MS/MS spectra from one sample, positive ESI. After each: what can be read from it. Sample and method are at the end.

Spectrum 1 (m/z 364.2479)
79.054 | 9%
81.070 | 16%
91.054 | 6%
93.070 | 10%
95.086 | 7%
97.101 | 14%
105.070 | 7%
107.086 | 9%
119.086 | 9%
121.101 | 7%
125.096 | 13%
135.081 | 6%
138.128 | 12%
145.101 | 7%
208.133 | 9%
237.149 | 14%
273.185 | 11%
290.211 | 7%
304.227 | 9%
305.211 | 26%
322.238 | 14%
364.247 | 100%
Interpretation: Composition C21H34NO4+; not identified further. (p = 0.96). Eluted at 12.5 min.
Annotated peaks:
  79.054: C6H7+
  81.070: C6H9+
  91.054: C7H7+
  93.070: C7H9+
  95.086: C7H11+
  97.101: C7H13+
  105.070: C8H9+
  107.086: C8H11+
  119.086: C9H11+
  121.101: C9H13+
  125.096: C8H13O+
  135.081: C9H11O+
  138.128: C9H16N+
  145.101: C11H13+
  208.133: C12H18NO2+ (loss of C9H16O2)
  237.149: C14H21O3+ (loss of C7H13NO)
  273.185: C18H25O2+ (loss of C3H9NO2)
  290.211: C18H28NO2+ (loss of C3H6O2)
  304.227: C19H30NO2+ (loss of C2H4O2)
  305.211: C19H29O3+ (loss of C2H5NO)
  322.238: C19H32NO3+ (loss of C2H2O)
  364.247: C21H34NO4+ precursor

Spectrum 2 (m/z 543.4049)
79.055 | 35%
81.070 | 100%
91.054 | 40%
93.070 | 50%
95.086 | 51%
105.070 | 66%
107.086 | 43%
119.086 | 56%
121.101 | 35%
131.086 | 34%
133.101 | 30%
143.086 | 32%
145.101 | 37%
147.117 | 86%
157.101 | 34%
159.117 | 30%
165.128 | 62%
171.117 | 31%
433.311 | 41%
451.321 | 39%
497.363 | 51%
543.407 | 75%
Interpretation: Composition C34H55O5+; not identified further. (p = 0.98). Eluted at 12.5 min.
Annotated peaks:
  79.055: C6H7+
  81.070: C6H9+
  91.054: C7H7+
  93.070: C7H9+
  95.086: C7H11+
  105.070: C8H9+
  107.086: C8H11+
  119.086: C9H11+
  121.101: C9H13+
  131.086: C10H11+
  133.101: C10H13+
  143.086: C11H11+
  145.101: C11H13+
  147.117: C11H15+
  157.101: C12H13+
  159.117: C12H15+
  165.128: C11H17O+
  171.117: C13H15+
  497.363: C32H49O4+ (loss of C2H6O)
  543.407: C34H55O5+ precursor

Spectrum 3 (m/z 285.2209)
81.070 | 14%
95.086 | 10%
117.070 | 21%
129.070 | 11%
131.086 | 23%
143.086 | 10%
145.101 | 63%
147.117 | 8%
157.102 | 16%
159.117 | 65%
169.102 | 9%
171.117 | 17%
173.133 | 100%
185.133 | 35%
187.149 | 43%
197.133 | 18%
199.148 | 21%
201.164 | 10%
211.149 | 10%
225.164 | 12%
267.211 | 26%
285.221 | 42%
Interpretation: Composition C20H29O+; not identified further. Likely class: Prenol lipids. (p = 1.00). Eluted at 12.5 min.
Annotated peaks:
  81.070: C6H9+
  95.086: C7H11+ (loss of C13H18O)
  117.070: C9H9+ (loss of C11H20O)
  129.070: C10H9+ (loss of C10H20O)
  131.086: C10H11+ (loss of C10H18O)
  143.086: C11H11+ (loss of C9H18O)
  145.101: C11H13+ (loss of C9H16O)
  147.117: C11H15+ (loss of C9H14O)
  157.102: C12H13+ (loss of C8H16O)
  159.117: C12H15+ (loss of C8H14O)
  169.102: C13H13+ (loss of C7H16O)
  171.117: C13H15+ (loss of C7H14O)
  173.133: C13H17+ (loss of C7H12O)
  185.133: C14H17+ (loss of C6H12O)
  187.149: C14H19+ (loss of C6H10O)
  197.133: C15H17+ (loss of C5H12O)
  199.148: C15H19+ (loss of C5H10O)
  201.164: C15H21+ (loss of C5H8O)
  211.149: C16H19+ (loss of C4H10O)
  225.164: C17H21+ (loss of C3H8O)
  267.211: C20H27+ (loss of H2O)
  285.221: C20H29O+ precursor

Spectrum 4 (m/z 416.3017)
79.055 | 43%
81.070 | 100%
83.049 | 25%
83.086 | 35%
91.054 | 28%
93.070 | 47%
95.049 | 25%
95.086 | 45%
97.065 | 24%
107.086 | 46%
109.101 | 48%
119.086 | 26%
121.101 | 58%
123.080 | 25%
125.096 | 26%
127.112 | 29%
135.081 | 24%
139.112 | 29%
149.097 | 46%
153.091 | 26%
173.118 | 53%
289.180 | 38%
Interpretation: Ion C22H42NO6+, likely [M+NH4]+ of C22H38O6; structure open. This ion alone may not settle the call. (p = 0.90). Eluted at 12.6 min.
Annotated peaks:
  79.055: C6H7+
  81.070: C6H9+
  83.049: C5H7O+
  83.086: C6H11+
  91.054: C7H7+
  93.070: C7H9+
  95.049: C6H7O+
  95.086: C7H11+
  97.065: C6H9O+
  107.086: C8H11+
  109.101: C8H13+
  119.086: C9H11+
  121.101: C9H13+
  123.080: C8H11O+
  125.096: C8H13O+
  127.112: C8H15O+
  135.081: C9H11O+
  139.112: C9H15O+
  149.097: C10H13O+
  153.091: C9H13O2+
  173.118: C9H17O3+

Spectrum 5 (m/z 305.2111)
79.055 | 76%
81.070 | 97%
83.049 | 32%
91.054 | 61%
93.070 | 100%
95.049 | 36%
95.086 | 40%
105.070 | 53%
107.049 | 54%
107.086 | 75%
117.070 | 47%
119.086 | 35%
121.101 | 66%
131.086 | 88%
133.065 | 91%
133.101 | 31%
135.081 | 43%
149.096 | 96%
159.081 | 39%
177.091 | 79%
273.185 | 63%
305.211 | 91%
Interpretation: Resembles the [M+H-H2O]+ spectrum of FA 18:4+1O (CCC=CCC1C(=O)C=CC1CCCCCCCC(=O)O, m/z 275.2006); the precursor differs by +CH2O. (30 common, 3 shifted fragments) That gives C19H29O3+. Treat the relationship as a lead only. Eluted at 12.7 min.
Annotated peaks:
  79.055: C6H7+
  81.070: C6H9+
  91.054: C7H7+
  93.070: C7H9+
  95.049: C6H7O+
  95.086: C7H11+
  105.070: C8H9+
  107.049: C7H7O+ (loss of C12H22O2)
  107.086: C8H11+ (loss of C11H18O3)
  117.070: C9H9+ (loss of C10H20O3)
  119.086: C9H11+ (loss of C10H18O3)
  121.101: C9H13+ (loss of C10H16O3)
  131.086: C10H11+ (loss of C9H18O3)
  133.065: C9H9O+ (loss of C10H20O2)
  133.101: C10H13+ (loss of C9H16O3)
  135.081: C9H11O+ (loss of C10H18O2)
  149.096: C10H13O+ (loss of C9H16O2)
  159.081: C11H11O+ (loss of C8H18O2)
  177.091: C11H13O2+ (loss of C8H16O)
  305.211: C19H29O3+ precursor

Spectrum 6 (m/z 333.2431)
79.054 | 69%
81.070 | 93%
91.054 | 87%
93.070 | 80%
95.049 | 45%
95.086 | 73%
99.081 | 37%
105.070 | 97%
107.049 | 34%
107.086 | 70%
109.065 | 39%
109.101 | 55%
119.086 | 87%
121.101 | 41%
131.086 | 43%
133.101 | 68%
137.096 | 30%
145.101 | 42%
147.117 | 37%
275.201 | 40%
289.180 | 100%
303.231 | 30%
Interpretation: Composition C21H33O3+; not identified further. (p = 0.99). Eluted at 12.7 min.
Annotated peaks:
  79.054: C6H7+
  81.070: C6H9+
  91.054: C7H7+
  93.070: C7H9+
  95.049: C6H7O+
  95.086: C7H11+
  99.081: C6H11O+
  105.070: C8H9+
  107.049: C7H7O+
  107.086: C8H11+
  109.065: C7H9O+
  109.101: C8H13+
  119.086: C9H11+
  121.101: C9H13+
  131.086: C10H11+
  133.101: C10H13+
  137.096: C9H13O+ (loss of C12H20O2)
  145.101: C11H13+ (loss of C10H20O3)
  147.117: C11H15+ (loss of C10H18O3)
  275.201: C18H27O2+ (loss of C3H6O)
  289.180: C18H25O3+ (loss of C3H8)
  303.231: C20H31O2+ (loss of CH2O)

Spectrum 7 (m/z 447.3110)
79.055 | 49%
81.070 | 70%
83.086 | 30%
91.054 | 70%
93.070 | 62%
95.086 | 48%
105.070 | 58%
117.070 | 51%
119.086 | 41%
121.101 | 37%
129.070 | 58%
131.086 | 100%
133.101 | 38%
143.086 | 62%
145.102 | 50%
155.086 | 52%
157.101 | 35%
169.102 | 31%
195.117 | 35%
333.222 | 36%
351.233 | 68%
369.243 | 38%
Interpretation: Composition C27H43O5+; not identified further. (p = 0.97). Eluted at 12.8 min.
Annotated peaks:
  79.055: C6H7+
  81.070: C6H9+
  83.086: C6H11+
  91.054: C7H7+
  93.070: C7H9+
  95.086: C7H11+
  105.070: C8H9+
  117.070: C9H9+
  119.086: C9H11+
  121.101: C9H13+
  129.070: C10H9+
  131.086: C10H11+
  133.101: C10H13+
  143.086: C11H11+
  145.102: C11H13+
  155.086: C12H11+
  157.101: C12H13+
  169.102: C13H13+
  195.117: C15H15+
  333.222: C24H29O+ (loss of C3H14O4)
  351.233: C24H31O2+ (loss of C3H12O3)
  369.243: C24H33O3+ (loss of C3H10O2)

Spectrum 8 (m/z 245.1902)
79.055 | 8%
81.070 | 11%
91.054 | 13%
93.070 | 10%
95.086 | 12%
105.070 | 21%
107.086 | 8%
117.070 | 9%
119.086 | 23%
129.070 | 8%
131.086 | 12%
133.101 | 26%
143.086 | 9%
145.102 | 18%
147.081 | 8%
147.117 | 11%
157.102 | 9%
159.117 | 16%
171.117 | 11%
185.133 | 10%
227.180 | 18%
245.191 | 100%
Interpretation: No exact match. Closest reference: FA 18:4+1O, CCC=CCC1C(=O)C=CC1CCCCCCCC(=O)O ([M+H-H2O]+ 275.2006), shifted by -30.0106 (-CH2O). 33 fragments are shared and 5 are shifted. That gives C17H25O+. Treat the relationship as a lead only. Eluted at 12.8 min.
Annotated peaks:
  79.055: C6H7+ (loss of C11H18O)
  81.070: C6H9+ (loss of C11H16O)
  91.054: C7H7+ (loss of C10H18O)
  93.070: C7H9+ (loss of C10H16O)
  95.086: C7H11+ (loss of C10H14O)
  105.070: C8H9+ (loss of C9H16O)
  107.086: C8H11+ (loss of C9H14O)
  117.070: C9H9+ (loss of C8H16O)
  119.086: C9H11+ (loss of C8H14O)
  129.070: C10H9+ (loss of C7H16O)
  131.086: C10H11+ (loss of C7H14O)
  133.101: C10H13+ (loss of C7H12O)
  143.086: C11H11+ (loss of C6H14O)
  145.102: C11H13+ (loss of C6H12O)
  147.081: C10H11O+ (loss of C7H14)
  147.117: C11H15+ (loss of C6H10O)
  157.102: C12H13+ (loss of C5H12O)
  159.117: C12H15+ (loss of C5H10O)
  171.117: C13H15+ (loss of C4H10O)
  227.180: C17H23+ (loss of H2O)
  245.191: C17H25O+ precursor

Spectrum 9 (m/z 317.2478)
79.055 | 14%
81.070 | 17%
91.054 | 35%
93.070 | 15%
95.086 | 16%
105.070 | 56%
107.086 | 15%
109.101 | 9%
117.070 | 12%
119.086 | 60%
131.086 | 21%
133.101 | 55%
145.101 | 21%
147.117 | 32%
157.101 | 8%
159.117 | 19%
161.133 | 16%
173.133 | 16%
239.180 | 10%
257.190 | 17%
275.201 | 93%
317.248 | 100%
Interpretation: Composition C21H33O2+; not identified further. This ion alone may not settle the call. (p = 0.96). Eluted at 12.9 min.
Annotated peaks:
  79.055: C6H7+
  81.070: C6H9+
  91.054: C7H7+
  93.070: C7H9+
  95.086: C7H11+
  105.070: C8H9+
  107.086: C8H11+
  109.101: C8H13+
  117.070: C9H9+
  119.086: C9H11+ (loss of C12H22O2)
  131.086: C10H11+ (loss of C11H22O2)
  133.101: C10H13+ (loss of C11H20O2)
  145.101: C11H13+ (loss of C10H20O2)
  147.117: C11H15+ (loss of C10H18O2)
  157.101: C12H13+ (loss of C9H20O2)
  159.117: C12H15+ (loss of C9H18O2)
  161.133: C12H17+ (loss of C9H16O2)
  173.133: C13H17+ (loss of C8H16O2)
  239.180: C18H23+ (loss of C3H10O2)
  257.190: C18H25O+ (loss of C3H8O)
  275.201: C18H27O2+ (loss of C3H6)
  317.248: C21H33O2+ precursor

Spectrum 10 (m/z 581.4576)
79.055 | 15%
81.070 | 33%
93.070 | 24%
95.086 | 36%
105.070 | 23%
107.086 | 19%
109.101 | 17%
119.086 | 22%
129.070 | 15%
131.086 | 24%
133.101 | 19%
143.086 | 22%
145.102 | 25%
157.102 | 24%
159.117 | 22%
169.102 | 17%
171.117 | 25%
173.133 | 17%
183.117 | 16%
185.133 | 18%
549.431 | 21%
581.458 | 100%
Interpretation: Composition C38H61O4+; not identified further. (p = 0.93). Eluted at 12.9 min.
Annotated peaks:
  79.055: C6H7+
  81.070: C6H9+
  93.070: C7H9+
  95.086: C7H11+
  105.070: C8H9+
  107.086: C8H11+
  109.101: C8H13+
  119.086: C9H11+
  129.070: C10H9+
  131.086: C10H11+
  133.101: C10H13+
  143.086: C11H11+
  145.102: C11H13+
  157.102: C12H13+
  159.117: C12H15+
  169.102: C13H13+
  171.117: C13H15+
  173.133: C13H17+
  183.117: C14H15+
  185.133: C14H17+
  549.431: C37H57O3+ (loss of CH4O)
  581.458: C38H61O4+ precursor

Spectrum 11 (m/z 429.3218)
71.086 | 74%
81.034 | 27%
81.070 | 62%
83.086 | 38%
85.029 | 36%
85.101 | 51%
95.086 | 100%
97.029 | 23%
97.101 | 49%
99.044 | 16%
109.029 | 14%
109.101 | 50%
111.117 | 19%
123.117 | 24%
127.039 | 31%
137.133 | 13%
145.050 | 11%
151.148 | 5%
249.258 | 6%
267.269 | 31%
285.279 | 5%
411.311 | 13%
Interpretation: Composition C24H45O6+; not identified further. (p = 0.99). Eluted at 13.0 min.
Annotated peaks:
  71.086: C5H11+
  81.034: C5H5O+
  81.070: C6H9+
  83.086: C6H11+
  85.029: C4H5O2+
  85.101: C6H13+
  95.086: C7H11+
  97.029: C5H5O2+
  97.101: C7H13+
  99.044: C5H7O2+
  109.029: C6H5O2+
  109.101: C8H13+
  111.117: C8H15+
  123.117: C9H15+
  127.039: C6H7O3+
  137.133: C10H17+
  145.050: C6H9O4+
  151.148: C11H19+
  249.258: C18H33+ (loss of C6H12O6)
  267.269: C18H35O+ (loss of C6H10O5)
  285.279: C18H37O2+ (loss of C6H8O4)
  411.311: C24H43O5+ (loss of H2O)

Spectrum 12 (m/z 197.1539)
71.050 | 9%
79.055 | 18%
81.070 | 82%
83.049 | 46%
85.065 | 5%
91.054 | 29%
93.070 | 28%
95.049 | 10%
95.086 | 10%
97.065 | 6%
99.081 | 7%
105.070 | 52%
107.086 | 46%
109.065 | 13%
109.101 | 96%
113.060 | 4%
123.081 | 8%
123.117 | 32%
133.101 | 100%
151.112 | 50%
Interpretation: Composition C12H21O2+; not identified further. (p = 1.00). Eluted at 13.0 min.
Annotated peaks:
  71.050: C4H7O+ (loss of C8H14O)
  79.055: C6H7+ (loss of C6H14O2)
  81.070: C6H9+ (loss of C6H12O2)
  83.049: C5H7O+ (loss of C7H14O)
  85.065: C5H9O+ (loss of C7H12O)
  91.054: C7H7+ (loss of C5H14O2)
  93.070: C7H9+ (loss of C5H12O2)
  95.049: C6H7O+ (loss of C6H14O)
  95.086: C7H11+ (loss of C5H10O2)
  97.065: C6H9O+ (loss of C6H12O)
  99.081: C6H11O+ (loss of C6H10O)
  105.070: C8H9+ (loss of C4H12O2)
  107.086: C8H11+ (loss of C4H10O2)
  109.065: C7H9O+ (loss of C5H12O)
  109.101: C8H13+ (loss of C4H8O2)
  113.060: C6H9O2+ (loss of C6H12)
  123.081: C8H11O+ (loss of C4H10O)
  123.117: C9H15+ (loss of C3H6O2)
  133.101: C10H13+ (loss of C2H8O2)
  151.112: C10H15O+ (loss of C2H6O)

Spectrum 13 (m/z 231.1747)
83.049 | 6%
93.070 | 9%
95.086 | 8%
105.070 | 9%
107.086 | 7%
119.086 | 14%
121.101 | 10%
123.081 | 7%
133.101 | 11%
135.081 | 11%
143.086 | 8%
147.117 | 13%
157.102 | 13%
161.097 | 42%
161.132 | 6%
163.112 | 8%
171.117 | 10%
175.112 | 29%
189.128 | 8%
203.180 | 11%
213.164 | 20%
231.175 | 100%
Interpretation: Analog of Nootkatone (C=C(C)C1CCC2=CC(=O)CC(C)C2(C)C1); mass difference +12.0000, +C. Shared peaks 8, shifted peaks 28. Likely C16H22O, observed as [M+H]+. The link is tentative. Eluted at 13.0 min.
Annotated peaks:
  83.049: C5H7O+ (loss of C11H16)
  93.070: C7H9+ (loss of C9H14O)
  95.086: C7H11+ (loss of C9H12O)
  105.070: C8H9+ (loss of C8H14O)
  107.086: C8H11+ (loss of C8H12O)
  119.086: C9H11+ (loss of C7H12O)
  121.101: C9H13+ (loss of C7H10O)
  123.081: C8H11O+ (loss of C8H12)
  133.101: C10H13+ (loss of C6H10O)
  135.081: C9H11O+ (loss of C7H12)
  143.086: C11H11+ (loss of C5H12O)
  147.117: C11H15+ (loss of C5H8O)
  157.102: C12H13+ (loss of C4H10O)
  161.097: C11H13O+ (loss of C5H10)
  161.132: C12H17+ (loss of C4H6O)
  163.112: C11H15O+ (loss of C5H8)
  171.117: C13H15+ (loss of C3H8O)
  175.112: C12H15O+ (loss of C4H8)
  189.128: C13H17O+ (loss of C3H6)
  203.180: C15H23+ (loss of CO)
  213.164: C16H21+ (loss of H2O)
  231.175: C16H23O+ precursor

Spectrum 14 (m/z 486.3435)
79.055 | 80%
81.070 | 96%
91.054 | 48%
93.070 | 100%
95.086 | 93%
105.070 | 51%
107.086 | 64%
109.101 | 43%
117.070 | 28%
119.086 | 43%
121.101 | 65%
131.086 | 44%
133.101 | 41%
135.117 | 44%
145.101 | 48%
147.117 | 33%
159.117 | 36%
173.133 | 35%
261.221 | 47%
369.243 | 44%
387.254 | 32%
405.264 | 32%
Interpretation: Ion C26H48NO7+, likely [M+NH4]+ of C26H44O7; structure open. (p = 0.93). Eluted at 13.0 min.
Possible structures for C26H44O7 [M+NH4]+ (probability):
  CCC=CCC=CCC=CCCCCCCCC(=O)OCC1OC(OCC)C(O)C(O)C1O: 48%
  none of these: 52%
Annotated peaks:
  79.055: C6H7+
  81.070: C6H9+
  91.054: C7H7+
  93.070: C7H9+
  95.086: C7H11+
  105.070: C8H9+
  107.086: C8H11+
  109.101: C8H13+
  117.070: C9H9+
  119.086: C9H11+
  121.101: C9H13+
  131.086: C10H11+
  133.101: C10H13+
  135.117: C10H15+
  145.101: C11H13+
  147.117: C11H15+
  159.117: C12H15+
  173.133: C13H17+
  261.221: C18H29O+
  369.243: C24H33O3+ (loss of C2H15NO4)
  387.254: C24H35O4+ (loss of C2H13NO3)
  405.264: C24H37O5+ (loss of C2H11NO2)

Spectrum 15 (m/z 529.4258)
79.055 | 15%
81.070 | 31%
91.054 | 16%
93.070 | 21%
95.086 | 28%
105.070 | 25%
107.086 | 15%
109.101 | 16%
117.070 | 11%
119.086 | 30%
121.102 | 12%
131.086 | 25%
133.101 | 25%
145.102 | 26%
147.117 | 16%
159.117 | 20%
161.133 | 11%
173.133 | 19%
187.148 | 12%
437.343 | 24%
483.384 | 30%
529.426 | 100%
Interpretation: Composition C34H57O4+; not identified further. (p = 0.92). Eluted at 13.2 min.
Annotated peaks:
  79.055: C6H7+
  81.070: C6H9+
  91.054: C7H7+
  93.070: C7H9+
  95.086: C7H11+
  105.070: C8H9+
  107.086: C8H11+
  109.101: C8H13+
  117.070: C9H9+
  119.086: C9H11+
  121.102: C9H13+
  131.086: C10H11+
  133.101: C10H13+
  145.102: C11H13+
  147.117: C11H15+
  159.117: C12H15+
  161.133: C12H17+
  173.133: C13H17+
  187.148: C14H19+
  483.384: C32H51O3+ (loss of C2H6O)
  529.426: C34H57O4+ precursor

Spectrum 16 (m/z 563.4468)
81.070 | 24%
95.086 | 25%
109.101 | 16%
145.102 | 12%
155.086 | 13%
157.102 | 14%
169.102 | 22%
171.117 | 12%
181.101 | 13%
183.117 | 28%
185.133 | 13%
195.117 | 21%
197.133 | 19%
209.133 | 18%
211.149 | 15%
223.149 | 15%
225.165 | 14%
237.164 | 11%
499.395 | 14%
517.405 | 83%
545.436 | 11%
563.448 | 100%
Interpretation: Formula only (level 4): ion C38H59O3+; adduct uncertain. Eluted at 13.2 min.
Annotated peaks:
  81.070: C6H9+
  95.086: C7H11+
  109.101: C8H13+
  145.102: C11H13+
  155.086: C12H11+
  157.102: C12H13+
  169.102: C13H13+
  171.117: C13H15+
  181.101: C14H13+
  183.117: C14H15+
  185.133: C14H17+
  195.117: C15H15+
  197.133: C15H17+
  209.133: C16H17+
  211.149: C16H19+
  223.149: C17H19+
  225.165: C17H21+
  237.164: C18H21+
  499.395: C36H51O+ (loss of C2H8O2)
  517.405: C36H53O2+ (loss of C2H6O)
  545.436: C38H57O2+ (loss of H2O)
  563.448: C38H59O3+ precursor

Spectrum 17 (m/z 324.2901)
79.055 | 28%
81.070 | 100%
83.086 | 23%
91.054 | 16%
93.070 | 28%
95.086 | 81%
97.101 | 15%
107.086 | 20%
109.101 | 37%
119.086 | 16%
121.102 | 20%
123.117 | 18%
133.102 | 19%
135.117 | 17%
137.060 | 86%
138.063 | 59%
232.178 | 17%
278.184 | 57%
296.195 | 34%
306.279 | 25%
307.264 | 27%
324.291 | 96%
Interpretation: Ion C20H38NO2+, likely [M+H]+ of C20H37NO2; structure open. (p = 0.75). Eluted at 13.3 min.
Annotated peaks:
  79.055: C6H7+
  81.070: C6H9+
  83.086: C6H11+
  91.054: C7H7+
  93.070: C7H9+
  95.086: C7H11+
  97.101: C7H13+
  107.086: C8H11+
  109.101: C8H13+
  119.086: C9H11+
  121.102: C9H13+
  123.117: C9H15+
  133.102: C10H13+ (loss of C10H25NO2)
  135.117: C10H15+ (loss of C10H23NO2)
  137.060: C8H9O2+ (loss of C12H29N)
  306.279: C20H36NO+ (loss of H2O)
  307.264: C20H35O2+ (loss of NH3)
  324.291: C20H38NO2+ precursor

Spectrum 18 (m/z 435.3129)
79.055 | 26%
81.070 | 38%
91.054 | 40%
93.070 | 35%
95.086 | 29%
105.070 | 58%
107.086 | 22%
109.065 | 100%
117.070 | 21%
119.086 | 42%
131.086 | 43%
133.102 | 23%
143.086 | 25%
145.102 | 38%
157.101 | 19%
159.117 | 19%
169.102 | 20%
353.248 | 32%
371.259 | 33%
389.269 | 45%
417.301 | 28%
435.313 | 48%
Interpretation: Composition C26H43O5+; not identified further. (p = 0.93). Eluted at 13.4 min.
Annotated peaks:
  79.055: C6H7+
  81.070: C6H9+
  91.054: C7H7+
  93.070: C7H9+
  95.086: C7H11+
  105.070: C8H9+
  107.086: C8H11+
  109.065: C7H9O+
  117.070: C9H9+
  119.086: C9H11+
  131.086: C10H11+
  133.102: C10H13+
  143.086: C11H11+
  145.102: C11H13+
  157.101: C12H13+
  159.117: C12H15+
  169.102: C13H13+
  353.248: C24H33O2+ (loss of C2H10O3)
  371.259: C24H35O3+ (loss of C2H8O2)
  389.269: C24H37O4+ (loss of C2H6O)
  417.301: C26H41O4+ (loss of H2O)
  435.313: C26H43O5+ precursor

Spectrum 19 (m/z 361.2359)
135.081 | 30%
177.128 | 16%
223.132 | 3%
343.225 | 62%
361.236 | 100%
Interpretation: Ion C20H34NaO4+, likely [M+Na]+ of C20H34O4; structure open. (p = 0.94). Eluted at 13.5 min.
Annotated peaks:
  135.081: C9H11O+
  177.128: C12H17O+ (loss of C8H17NaO3)
  223.132: C11H20NaO3+ (loss of C9H14O)
  343.225: C20H32NaO3+ (loss of H2O)
  361.236: C20H34NaO4+ precursor

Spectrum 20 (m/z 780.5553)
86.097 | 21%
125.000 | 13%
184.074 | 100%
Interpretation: phosphatidylcholine; PC 36:5; C44H78NO8P; [M+H]+. Eluted at 13.6 min.
Annotated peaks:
  86.097: C5H12N+
  125.000: C2H6O4P+
  184.074: C5H15NO4P+

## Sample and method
Species named by the depositors: Solanum lycopersicum
MS platform: Q Exactive
Method: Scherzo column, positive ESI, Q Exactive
Extract: methanol-water (1:1)
Material: soil
Title: Tomato Endophyte Positive Mode
